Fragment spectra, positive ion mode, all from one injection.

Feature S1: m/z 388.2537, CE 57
89.060 [10000] = C4H9O2+ (piece *CCOCCO); 371.228 [8765] = C16H35O9+ (NH3 lost); 133.086 [6123] = C6H13O3+ (piece *CCOCCOCCO); 177.112 [3997] = C8H17O4+ (piece *CCOCCOCCOCCO); 327.202 [628] = C14H31O8+ (piece *OCCOCCOCCOCCOCCOCCOCCO); 283.175 [574] = C12H27O7+ (piece *OCCOCCOCCOCCOCCOCCO); 221.138 [548]; 87.044 [513] = C4H7O2+; 388.257 [361] = C16H38NO9+ (precursor)
Assignment: Best structure, with high confidence: Octaethylene glycol, OCCOCCOCCOCCOCCOCCOCCOCCO (C16H34O9, [M+NH4]+). Likely class: Organooxygen compounds. Retention time: 1.4 min.
Ranked candidates for C16H34O9 [M+NH4]+: Octaethylene glycol, OCCOCCOCCOCCOCCOCCOCCOCCO: 0.92; not listed: 0.08

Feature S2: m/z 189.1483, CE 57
71.049 [10000] = C4H7O+; 171.138 [3896] = C10H19O2+ (H2O lost); 120.965 [3459]; 121.973 [2791]; 61.928 [2251]; 67.054 [1819] = C5H7+; 118.949 [1625]; 85.065 [1624] = C5H9O+; 62.936 [1421]; 165.963 [1130]; 135.117 [1084] = C10H15+ (3 H2O lost); 79.054 [1073] = C6H7+; 93.070 [1045] = C7H9+ (C3H12O3 lost); 136.960 [875]; 107.086 [856] = C8H11+ (C2H10O3 lost); 119.957 [852]; 153.127 [846] = C10H17O+ (2 H2O lost); 81.070 [738] = C6H9+; 69.070 [730] = C5H9+; 55.054 [558] = C4H7+; 79.938 [527]; 91.054 [495] = C7H7+ (C3H14O3 lost); 109.101 [424] = C8H13+ (C2H8O3 lost); 97.065 [403] = C6H9O+ (C4H12O2 lost); 143.981 [372]; 102.954 [355]; 95.049 [326]
Assignment: Composition C10H21O3+; not identified further. Another ion of the same compound would help confirm this. Retention time: 1.3 min.

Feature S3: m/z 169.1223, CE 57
81.070 [10000] = C6H9+ (C4H8O2 lost); 109.065 [6548] = C7H9O+ (C3H8O lost); 67.054 [6099] = C5H7+; 123.080 [5801] = C8H11O+ (C2H6O lost); 79.054 [5015] = C6H7+ (C4H10O2 lost); 71.049 [4370] = C4H7O+ (C6H10O lost); 93.070 [3906] = C7H9+ (C3H8O2 lost); 91.054 [3684] = C7H7+ (C3H10O2 lost); 97.065 [3604] = C6H9O+ (C4H8O lost); 95.086 [3596] = C7H11+ (C3H6O2 lost); 107.086 [3213] = C8H11+ (C2H6O2 lost); 169.122 [2937] = C10H17O2+ (precursor); 105.070 [2676] = C8H9+ (C2H8O2 lost); 123.117 [2566] = C9H15+ (CH2O2 lost); 133.101 [2410] = C10H13+ (2 H2O lost); 125.059 [2321] = C7H9O2+ (C3H8 lost); 55.054 [2288] = C4H7+; 55.018 [2123] = C3H3O+; 109.101 [2074] = C8H13+ (C2H4O2 lost); 151.112 [1973] = C10H15O+ (H2O lost); 85.065 [1965] = C5H9O+ (C5H8O lost); 83.049 [1812] = C5H7O+ (C5H10O lost); 128.951 [1801]; 53.039 [1761] = C4H5+; 69.034 [1570] = C4H5O+; 151.075 [1567]; 69.070 [1527] = C5H9+; 81.034 [1509] = C5H5O+ (C5H12O lost)
Assignment: Composition C10H17O2+; not identified further. Retention time: 1.4 min.

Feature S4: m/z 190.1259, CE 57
190.126 [10000] = C9H20NOS+ (precursor); 134.063 [2588] = C5H12NOS+ (C4H8 lost); 78.001 [2332] = CH4NOS+; 57.070 [1465] = C4H9+; 59.990 [646] = CH2NS+; 86.096 [435] = C5H12N+; 163.032 [224]; 148.079 [177] = C6H14NOS+ (C3H6 lost); 50.990 [97]
Assignment: Likely formula C9H19NOS ([M+H]+, ion C9H20NOS+). Retention time: 1.1 min.

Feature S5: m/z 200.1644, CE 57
81.070 [10000] = C6H9+; 95.085 [8735] = C7H11+; 67.054 [5283] = C5H7+; 85.065 [4282] = C5H9O+; 147.117 [3848] = C11H15+ (2 H2O + NH3 lost); 165.127 [3789] = C11H17O+ (H2O + NH3 lost); 183.138 [3237] = C11H19O2+ (NH3 lost); 55.054 [2573] = C4H7+; 69.070 [2512] = C5H9+; 200.164 [1849] = C11H22NO2+ (precursor); 71.049 [1809] = C4H7O+; 79.054 [1674] = C6H7+; 137.132 [1649] = C10H17+ (CH5NO2 lost); 148.977 [1165]; 123.117 [1019] = C9H15+ (C2H7NO2 lost); 91.054 [798] = C7H7+; 93.070 [783] = C7H9+; 71.929 [768]; 105.070 [701] = C8H9+ (C3H13NO2 lost); 83.085 [679] = C6H11+; 121.101 [677] = C9H13+ (C2H9NO2 lost); 130.966 [622]; 119.085 [613] = C9H11+ (C2H11NO2 lost); 55.934 [551]; 99.080 [529] = C6H11O+; 57.034 [502] = C3H5O+; 176.959 [467]; 107.085 [413] = C8H11+ (C3H11NO2 lost)
Assignment: Composition C11H22NO2+; not identified further. Retention time: 1.1 min.

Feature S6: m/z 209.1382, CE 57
59.049 [10000] = C3H7O+; 103.075 [7534] = C5H11O2+; 89.060 [4614] = C4H9O2+; 133.086 [1964] = C6H13O3+ (C3H8O2 lost); 209.138 [1344] = C9H21O5+ (precursor); 147.102 [728] = C7H15O3+ (C2H6O2 lost)
Assignment: Composition C9H21O5+; not identified further. Likely class: Organooxygen compounds. Retention time: 1.2 min.

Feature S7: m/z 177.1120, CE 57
89.060 [10000] = C4H9O2+ (C4H8O2 lost); 153.937 [3469]; 94.900 [2458]; 80.049 [2261]; 135.926 [1312]; 133.085 [558] = C6H13O3+ (C2H4O lost); 81.070 [542] = C6H9+ (C2H8O4 lost); 91.054 [535] = C7H7+ (CH10O4 lost); 59.930 [525]; 98.060 [500]; 79.054 [490] = C6H7+ (C2H10O4 lost); 118.065 [463]; 159.092 [456]; 112.910 [406]; 71.049 [399]; 159.116 [381]; 132.081 [345]; 171.948 [326]; 118.967 [314]; 57.935 [302]
Assignment: Composition C8H17O4+; not identified further. Retention time: 1.4 min.

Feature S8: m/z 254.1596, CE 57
87.044 [10000] = C4H7O2+; 207.123 [3398] = C9H19O5+ (CH5NO lost); 231.031 [1411]; 89.060 [883] = C4H9O2+; 237.133 [754] = C10H21O6+ (NH3 lost); 70.958 [608]; 131.070 [576] = C6H11O3+; 121.085 [565] = C5H13O3+; 133.086 [549] = C6H13O3+; 72.937 [418]; 59.049 [406] = C3H7O+; 55.935 [360]; 213.021 [329]; 90.947 [311]
Assignment: Composition C10H24NO6+; not identified further. Retention time: 1.2 min.

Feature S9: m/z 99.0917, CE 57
99.092 [10000] = C5H11N2+ (precursor); 71.060 [4568] = C3H7N2+ (C2H4 lost); 88.004 [2334]; 57.935 [1111]; 97.009 [995]; 87.004 [808]; 54.034 [772] = C3H4N+ (C2H7N lost); 82.065 [526] = C5H8N+ (NH3 lost)
Assignment: Composition C5H11N2+; not identified further. Retention time: 1.0 min.
Ranked candidates for C5H10N2 [M+H]+: diethylcyanamide, CCN(C#N)CC: 0.12; not listed: 0.88

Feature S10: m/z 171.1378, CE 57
71.049 [10000] = C4H7O+; 171.136 [2576] = C10H19O2+ (precursor); 67.054 [1851] = C5H7+; 85.065 [1559] = C5H9O+ (C5H10O lost); 93.070 [1399] = C7H9+ (C3H10O2 lost); 88.908 [1301]; 79.054 [1164] = C6H7+ (C4H12O2 lost); 135.117 [1063] = C10H15+ (2 H2O lost); 69.070 [939] = C5H9+; 147.945 [938]; 81.070 [903] = C6H9+ (C4H10O2 lost); 55.054 [830] = C4H7+; 107.086 [806] = C8H11+ (C2H8O2 lost); 72.044 [759]; 72.937 [575]; 97.065 [543] = C6H9O+ (C4H10O lost); 153.127 [535] = C10H17O+ (H2O lost); 109.101 [512] = C8H13+ (C2H6O2 lost); 91.054 [474] = C7H7+ (C3H12O2 lost); 89.071 [413]; 90.948 [371]; 83.085 [344]; 129.935 [305]
Assignment: Composition C10H19O2+; not identified further. Retention time: 1.4 min.

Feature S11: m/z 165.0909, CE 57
67.054 [10000] = C5H7+ (C5H6O2 lost); 95.085 [5812] = C7H11+ (C3H2O2 lost); 81.070 [4970] = C6H9+ (C4H4O2 lost); 98.984 [4932]; 72.937 [4816]; 113.964 [3236]; 65.039 [2979] = C5H5+; 109.101 [2910] = C8H13+ (C2O2 lost); 90.948 [2649]; 140.995 [2267]; 64.979 [2067]; 85.065 [1916] = C5H9O+ (C5H4O lost); 123.080 [1846] = C8H11O+ (C2H2O lost); 114.966 [1844]; 79.054 [1807] = C6H7+ (C4H6O2 lost); 165.091 [1791] = C10H13O2+ (precursor); 55.054 [1731] = C4H7+; 72.044 [1358]; 105.070 [1162] = C8H9+ (C2H4O2 lost)
Assignment: Composition C10H13O2+; not identified further. Retention time: 1.1 min.

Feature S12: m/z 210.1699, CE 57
59.049 [10000] = C3H7O+; 117.091 [2664] = C6H13O2+ (C3H11NO2 lost); 193.143 [2039] = C9H21O4+ (NH3 lost); 141.000 [1019]; 95.049 [942] = C6H7O+; 105.045 [593]; 53.039 [485] = C4H5+; 87.044 [382]; 57.034 [376]; 107.070 [323]
Assignment: Likely formula C9H20O4 ([M+NH4]+, ion C9H24NO4+). Likely class: Organooxygen compounds. Retention time: 1.2 min.

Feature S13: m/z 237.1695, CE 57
59.049 [10000] = C3H7O+; 103.075 [3401] = C5H11O2+; 117.091 [799] = C6H13O2+; 237.169 [599] = C11H25O5+ (precursor); 161.117 [489] = C8H17O3+ (C3H8O2 lost); 87.044 [426] = C4H7O2+; 198.855 [338]
Assignment: Likely formula C11H24O5 ([M+H]+, ion C11H25O5+). Likely class: Organooxygen compounds. Retention time: 1.2 min.

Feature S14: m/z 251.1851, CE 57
59.049 [10000] = C3H7O+; 117.091 [1652] = C6H13O2+; 251.185 [511] = C12H27O5+ (precursor); 57.034 [450] = C3H5O+
Assignment: Composition C12H27O5+; not identified further. Likely class: Organooxygen compounds. Retention time: 1.1 min.

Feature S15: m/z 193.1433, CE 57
59.049 [10000] = C3H7O+; 57.034 [532] = C3H5O+; 117.091 [437] = C6H13O2+ (C3H8O2 lost)
Assignment: Likely formula C9H20O4 ([M+H]+, ion C9H21O4+). Likely class: Organooxygen compounds. Retention time: 1.2 min.
Ranked candidates for C9H20O4 [M+H]+: 2-[2-(2-hydroxypropoxy)propoxy]propan-1-ol, CC(O)COC(C)COC(C)CO: 0.21; 3-[3-(3-hydroxypropoxy)propoxy]propan-1-ol, OCCCOCCCOCCCO: 0.13; 1-[2-(2-hydroxypropoxy)propoxy]propan-2-ol, CC(O)COCC(C)OCC(C)O: 0.05; not listed: 0.61

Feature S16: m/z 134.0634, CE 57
134.063 [10000] = C5H12NOS+ (precursor); 88.022 [2856] = C3H6NS+ (C2H6O lost); 59.990 [2771] = CH2NS+ (C4H10O lost); 106.032 [1865] = C3H8NOS+ (C2H4 lost); 92.900 [1170]; 116.053 [952] = C5H10NS+ (H2O lost); 56.050 [601] = C3H6N+ (C2H6OS lost); 78.001 [562] = CH4NOS+ (C4H8 lost); 105.024 [177]; 70.065 [146] = C4H8N+ (CH4OS lost); 72.081 [125] = C4H10N+ (CH2OS lost); 110.911 [121]; 88.076 [119] = C4H10NO+ (CH2S lost); 50.990 [112]; 106.087 [98]
Assignment: Likely formula C5H11NOS ([M+H]+, ion C5H12NOS+). Retention time: 1.3 min.

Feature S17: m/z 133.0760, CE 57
133.076 [10000] = C8H9N2+ (precursor); 118.052 [1005] = C7H6N2+•; 106.065 [753] = C7H8N+ (HCN lost); 79.054 [673] = C6H7+ (C2H2N2 lost); 131.060 [291]; 95.049 [158]; 53.039 [76] = C4H5+ (C4H4N2 lost); 92.049 [76] = C6H6N+ (C2H3N lost); 90.034 [74] = C6H4N+ (C2H5N lost); 91.042 [70]; 117.044 [62] = C7H5N2+ (CH4 lost); 105.045 [61] = C6H5N2+ (C2H4 lost)
Assignment: Composition C8H9N2+; not identified further. Retention time: 1.4 min.

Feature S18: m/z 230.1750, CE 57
212.164 [10000] = C12H22NO2+ (H2O lost); 69.070 [1153] = C5H9+; 55.054 [1057] = C4H7+; 83.086 [999] = C6H11+; 166.159 [923] = C11H20N+ (CH2O2 + H2O lost); 149.133 [819] = C11H17+ (CH7NO3 lost); 81.070 [801] = C6H9+; 93.070 [740] = C7H9+; 67.054 [583] = C5H7+; 79.054 [487] = C6H7+; 184.170 [466] = C11H22NO+ (CH2O2 lost); 97.065 [438] = C6H9O+; 107.085 [414] = C8H11+; 194.153 [312]
Assignment: Likely formula C12H23NO3 ([M+H]+, ion C12H24NO3+). Likely class: Fatty Acyls. Retention time: 1.4 min.
Ranked candidates for C12H23NO3 [M+H]+: 12-amino-12-oxododecanoic acid, NC(=O)CCCCCCCCCCC(=O)O (in silico): 0.21; not listed: 0.79

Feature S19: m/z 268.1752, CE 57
89.060 [10000] = C4H9O2+; 87.044 [9565] = C4H7O2+; 131.070 [7275] = C6H11O3+; 268.175 [7231] = C11H26NO6+ (precursor); 251.149 [6655] = C11H23O6+ (NH3 lost); 177.112 [4155] = C8H17O4+ (C3H9NO2 lost); 175.096 [4016] = C8H15O4+ (C3H11NO2 lost); 133.086 [3511] = C6H13O3+; 59.049 [2637] = C3H7O+; 239.148 [1525] = C10H23O6+ (CH3N lost); 165.112 [1373] = C7H17O4+; 103.075 [1324] = C5H11O2+; 163.096 [1011] = C7H15O4+; 244.980 [668]; 72.937 [482]; 159.970 [422]; 113.964 [379]; 147.102 [353]; 104.919 [323]
Assignment: Composition C11H26NO6+; not identified further. Retention time: 1.3 min.

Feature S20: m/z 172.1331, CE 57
67.054 [10000] = C5H7+; 109.101 [9355] = C8H13+ (CH5NO2 lost); 90.903 [2144]; 55.054 [2065] = C4H7+; 155.107 [1404] = C9H15O2+ (NH3 lost); 149.940 [1230]; 81.070 [1218] = C6H9+ (C3H9NO2 lost); 89.906 [1158]; 95.085 [1014] = C7H11+ (C2H7NO2 lost); 83.086 [799] = C6H11+ (C3H7NO2 lost); 148.977 [578]; 59.049 [552] = C3H7O+; 119.086 [536] = C9H11+ (2 H2O + NH3 lost); 137.096 [517] = C9H13O+ (H2O + NH3 lost); 131.930 [500]; 91.054 [477] = C7H7+ (C2H11NO2 lost); 148.943 [385]; 69.070 [384]; 93.070 [383]; 172.133 [368] = C9H18NO2+ (precursor); 71.049 [364]; 72.937 [356]; 79.054 [337]; 130.966 [311]; 71.929 [301]
Assignment: Composition C9H18NO2+; not identified further. Retention time: 1.2 min.

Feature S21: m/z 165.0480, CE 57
165.048 [10000] = C8H9N2S+ (precursor); 131.060 [1147] = C8H7N2+ (H2S lost); 107.073 [1133] = C7H9N+•; 132.068 [995] = C8H8N2+•; 106.065 [841] = C7H8N+ (CHNS lost); 150.025 [524] = C7H6N2S+•; 79.054 [414] = C6H7+ (C2H2N2S lost); 133.076 [233] = C8H9N2+ (S lost); 95.049 [119]; 53.039 [64] = C4H5+; 91.054 [59] = C7H7+ (CH2N2S lost); 113.964 [57]; 81.069 [54]
Assignment: Likely formula C8H8N2S ([M+H]+, ion C8H9N2S+). Likely class: Benzimidazoles. Retention time: 1.3 min.
Ranked candidates for C8H8N2S [M+H]+: 4-methyl-1,3-dihydrobenzimidazole-2-thione, Cc1cccc2[nH]c(=S)[nH]c12: 0.34; 5-methyl-1,3-dihydrobenzimidazole-2-thione, Cc1ccc2[nH]c(=S)[nH]c2c1: 0.23; 5-methyl-1,2-dihydroindazole-3-thione, Cc1ccc2[nH][nH]c(=S)c2c1: 0.03; not listed: 0.40

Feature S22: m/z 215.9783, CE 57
215.978 [10000] = C7H6NO3S2+ (precursor); 134.006 [3560] = C7H4NS+ (H2O3S lost); 152.016 [2507] = C7H6NOS+ (O2S lost); 90.034 [2151] = C6H4N+; 95.049 [1278]; 142.996 [1118]; 169.973 [1083] = C6H4NOS2+ (CH2O2 lost); 160.022 [966]; 106.029 [664] = C6H4NO+; 53.039 [631]; 63.023 [616]; 153.978 [593] = C6H4NS2+ (CH2O3 lost); 106.995 [580]; 105.045 [448]; 141.978 [324] = C5H4NS2+ (C2H2O3 lost); 77.039 [307]; 151.938 [297]; 51.023 [269]; 124.022 [243] = C6H6NS+ (CO3S lost); 92.050 [234] = C6H6N+; 78.034 [226] = C5H4N+; 114.967 [218] = C4H3S2+; 92.900 [211]; 198.149 [190]; 162.012 [189]; 57.070 [144]; 81.033 [143]; 108.003 [139]
Assignment: C7H5NO3S2, [M+H]+: 2-Benzothiazolesulfonic acid or an isomer (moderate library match). O=S(=O)(O)c1nc2ccccc2s1. Class: Organoheterocyclic compounds > Benzothiazoles. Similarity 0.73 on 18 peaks. Retention time: 1.3 min.

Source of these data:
Instrument: Thermo Q Exactive HF hybrid Orbitrap
Run type: blank
Study: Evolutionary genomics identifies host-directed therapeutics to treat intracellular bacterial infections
